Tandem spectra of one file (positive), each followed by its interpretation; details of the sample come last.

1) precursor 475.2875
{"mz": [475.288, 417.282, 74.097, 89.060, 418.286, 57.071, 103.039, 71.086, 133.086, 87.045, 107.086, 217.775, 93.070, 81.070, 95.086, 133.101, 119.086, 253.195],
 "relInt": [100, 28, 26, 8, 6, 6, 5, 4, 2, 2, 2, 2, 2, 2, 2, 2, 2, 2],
 "ion": ["C22H44NaO9+ precursor", "C20H42NaO7+ loss of C2H2O2", "", "C4H9O2+", "", "C4H9+", "C4H7O3+", "C5H11+", "", "C4H7O2+", "C8H11+", "", "C7H9+", "C6H9+", "C7H11+", "", "C9H11+", "C19H25+"]}
Result: C22H44NaO9+; most likely C22H44O9 as [M+Na]+. No structure assigned. This ion alone may not settle the call. Estimated probability 0.93. It comes off at 462 s.

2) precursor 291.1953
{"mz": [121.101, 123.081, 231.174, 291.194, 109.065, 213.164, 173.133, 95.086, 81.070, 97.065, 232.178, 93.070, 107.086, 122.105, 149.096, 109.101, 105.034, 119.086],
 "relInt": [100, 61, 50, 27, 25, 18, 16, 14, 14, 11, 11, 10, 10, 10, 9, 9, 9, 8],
 "ion": ["", "C8H11O+", "C16H23O+ loss of C2H4O2", "C18H27O3+ precursor", "C7H9O+", "C16H21+ loss of C2H6O3", "C13H17+", "C7H11+", "C6H9+", "C6H9O+", "", "C7H9+", "C8H11+", "", "C10H13O+", "C8H13+", "C7H5O+", "C9H11+"]}
Result: The ion is C18H27O3+. Estimated probability 1.00. It comes off at 470 s.

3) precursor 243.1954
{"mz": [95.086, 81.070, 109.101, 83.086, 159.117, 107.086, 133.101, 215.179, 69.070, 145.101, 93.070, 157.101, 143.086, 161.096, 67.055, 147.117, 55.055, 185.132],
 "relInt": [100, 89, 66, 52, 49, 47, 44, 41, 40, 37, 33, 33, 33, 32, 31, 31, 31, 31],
 "ion": ["C7H11+", "C6H9+", "C8H13+", "C6H11+", "", "C8H11+", "", "", "C5H9+", "", "C7H9+", "", "", "", "C5H7+", "", "C4H7+", ""]}
Result: C14H27O3+; most likely C14H26O3 as [M+H]+. No structure assigned. Estimated probability 0.84. It comes off at 468 s.

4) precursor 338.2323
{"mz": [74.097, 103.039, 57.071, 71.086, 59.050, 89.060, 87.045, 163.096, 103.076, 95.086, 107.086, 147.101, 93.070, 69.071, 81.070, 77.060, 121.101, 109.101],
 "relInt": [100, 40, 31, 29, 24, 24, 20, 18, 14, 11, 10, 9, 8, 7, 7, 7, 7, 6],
 "ion": ["", "C4H7O3+", "C4H9+", "C5H11+", "C3H7O+", "", "C4H7O2+", "C7H15O4+", "C5H11O2+", "C7H11+", "C8H11+", "C7H15O3+", "C7H9+", "C5H9+", "C6H9+", "C3H9O2+", "", "C8H13+"]}
Result: The ion is C19H32NO4+. Estimated probability 1.00. It comes off at 460 s.

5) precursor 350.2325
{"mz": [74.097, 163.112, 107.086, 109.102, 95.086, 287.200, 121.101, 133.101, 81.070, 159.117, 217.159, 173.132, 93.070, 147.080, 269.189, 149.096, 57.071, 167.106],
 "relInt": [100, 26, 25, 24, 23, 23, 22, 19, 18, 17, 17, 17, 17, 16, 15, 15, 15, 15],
 "ion": ["", "C11H15O+", "C8H11+", "C8H13+", "C7H11+", "", "", "", "C6H9+", "", "C15H21O+", "C13H17+", "C7H9+", "C10H11O+", "", "C10H13O+", "C4H9+", "C10H15O2+"]}
Result: The ion is C20H32NO4+. Estimated probability 1.00. It comes off at 467 s.

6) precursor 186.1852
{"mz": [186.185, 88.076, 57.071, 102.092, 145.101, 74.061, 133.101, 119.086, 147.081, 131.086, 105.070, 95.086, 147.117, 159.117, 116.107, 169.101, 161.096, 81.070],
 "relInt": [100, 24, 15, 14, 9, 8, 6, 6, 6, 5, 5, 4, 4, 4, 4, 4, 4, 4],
 "ion": ["C11H24NO+ precursor", "C4H10NO+ loss of C7H14", "C4H9+", "C5H12NO+ loss of C6H12", "", "C3H8NO+", "", "", "", "", "", "C7H11+ loss of C4H13NO", "", "", "C6H14NO+ loss of C5H10", "", "", "C6H9+"]}
Result: C11H24NO+; most likely C11H23NO as [M+H]+. No structure assigned. Estimated probability 0.93. It comes off at 467 s.
Possible structures for C11H23NO [M+H]+ (probability): undecanamide, CCCCCCCCCCC(N)=O (27%); not listed (73%)

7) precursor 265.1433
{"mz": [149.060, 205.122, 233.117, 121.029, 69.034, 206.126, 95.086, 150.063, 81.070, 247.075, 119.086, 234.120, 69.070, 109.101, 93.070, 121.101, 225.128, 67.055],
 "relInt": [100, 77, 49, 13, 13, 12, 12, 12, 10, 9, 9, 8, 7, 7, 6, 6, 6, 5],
 "ion": ["C9H9O2+", "C13H17O2+ loss of C2H4O2", "C14H17O3+ loss of CH4O", "C7H5O2+", "C4H5O+", "", "C7H11+", "", "C6H9+", "", "C9H11+", "", "C5H9+", "C8H13+", "C7H9+", "", "", "C5H7+"]}
Result: C15H21O4+; most likely C15H20O4 as [M+H]+. No structure assigned. Estimated probability 0.99. It comes off at 461 s.

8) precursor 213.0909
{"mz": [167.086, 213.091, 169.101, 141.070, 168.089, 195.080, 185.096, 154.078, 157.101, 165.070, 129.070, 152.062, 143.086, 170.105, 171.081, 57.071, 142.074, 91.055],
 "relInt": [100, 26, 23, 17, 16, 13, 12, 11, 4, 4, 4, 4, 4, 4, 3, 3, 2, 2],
 "ion": ["C13H11+ loss of CH2O2", "C14H13O2+ precursor", "C13H13+ loss of CO2", "C11H9+ loss of C3H4O2", "", "C14H11O+ loss of H2O", "C13H13O+ loss of CO", "C12H10+•", "C12H13+ loss of C2O2", "C13H9+ loss of CH4O2", "C10H9+ loss of C4H4O2", "", "C11H11+ loss of C3H2O2", "", "", "", "", ""]}
Result: The ion is C14H13O2+. Estimated probability 1.00. It comes off at 471 s.

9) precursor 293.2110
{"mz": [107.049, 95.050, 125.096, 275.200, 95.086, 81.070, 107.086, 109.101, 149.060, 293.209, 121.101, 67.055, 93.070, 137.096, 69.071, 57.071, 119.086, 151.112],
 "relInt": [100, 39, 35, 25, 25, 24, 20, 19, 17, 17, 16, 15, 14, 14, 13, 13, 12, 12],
 "ion": ["C7H7O+", "C6H7O+", "C8H13O+", "C18H27O2+ loss of H2O", "C7H11+", "C6H9+", "C8H11+", "C8H13+", "C9H9O2+", "C18H29O3+ precursor", "", "C5H7+", "C7H9+", "C9H13O+", "C5H9+", "C4H9+", "C9H11+", "C10H15O+"]}
Result: The ion is C18H29O3+. Estimated probability 0.99. It comes off at 465 s.

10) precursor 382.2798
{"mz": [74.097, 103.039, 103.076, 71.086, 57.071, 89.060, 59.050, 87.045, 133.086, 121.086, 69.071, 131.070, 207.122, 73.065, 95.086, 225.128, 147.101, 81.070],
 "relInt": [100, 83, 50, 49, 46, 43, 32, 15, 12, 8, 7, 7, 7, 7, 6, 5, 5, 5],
 "ion": ["", "C4H7O3+", "C5H11O2+", "C5H11+", "C4H9+", "C4H9O2+", "C3H7O+", "C4H7O2+", "", "", "C5H9+", "C6H11O3+", "C9H19O5+", "C4H9O+", "C7H11+", "", "C7H15O3+", "C6H9+"]}
Result: The ion is C18H40NO7+. Estimated probability 0.99. It comes off at 461 s.

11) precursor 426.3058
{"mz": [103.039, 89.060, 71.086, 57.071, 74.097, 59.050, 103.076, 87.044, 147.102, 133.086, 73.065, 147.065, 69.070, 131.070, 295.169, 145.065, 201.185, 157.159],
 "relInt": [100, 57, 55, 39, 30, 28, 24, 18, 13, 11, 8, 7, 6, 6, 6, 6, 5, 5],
 "ion": ["C4H7O3+", "C4H9O2+", "C5H11+", "C4H9+", "", "C3H7O+", "C5H11O2+", "C4H7O2+", "C7H15O3+", "", "C4H9O+", "C6H11O4+", "C5H9+", "C6H11O3+", "", "C10H9O+", "C12H25O2+", "C10H21O+"]}
Result: The ion is C20H44NO8+. Estimated probability 0.99. It comes off at 461 s.

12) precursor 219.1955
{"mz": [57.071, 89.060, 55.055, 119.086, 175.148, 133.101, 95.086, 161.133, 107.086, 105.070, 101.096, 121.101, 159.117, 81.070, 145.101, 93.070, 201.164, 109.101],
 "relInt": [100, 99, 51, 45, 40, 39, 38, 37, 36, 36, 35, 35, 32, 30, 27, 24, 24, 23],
 "ion": ["C4H9+", "", "C4H7+", "", "", "", "C7H11+", "", "C8H11+", "", "C6H13O+", "", "", "C6H9+", "", "C7H9+", "", "C8H13+"]}
Result: C12H27O3+; most likely C12H26O3 as [M+H]+. No structure assigned. Estimated probability 0.93. It comes off at 466 s.

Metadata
Source given for the study: environmental samples
MS platform: Q Exactive HF
Preparation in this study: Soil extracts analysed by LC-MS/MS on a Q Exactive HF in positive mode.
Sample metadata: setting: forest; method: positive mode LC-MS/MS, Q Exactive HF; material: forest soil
Dataset: Tuebingen Forest Soil Meta-Metabolome
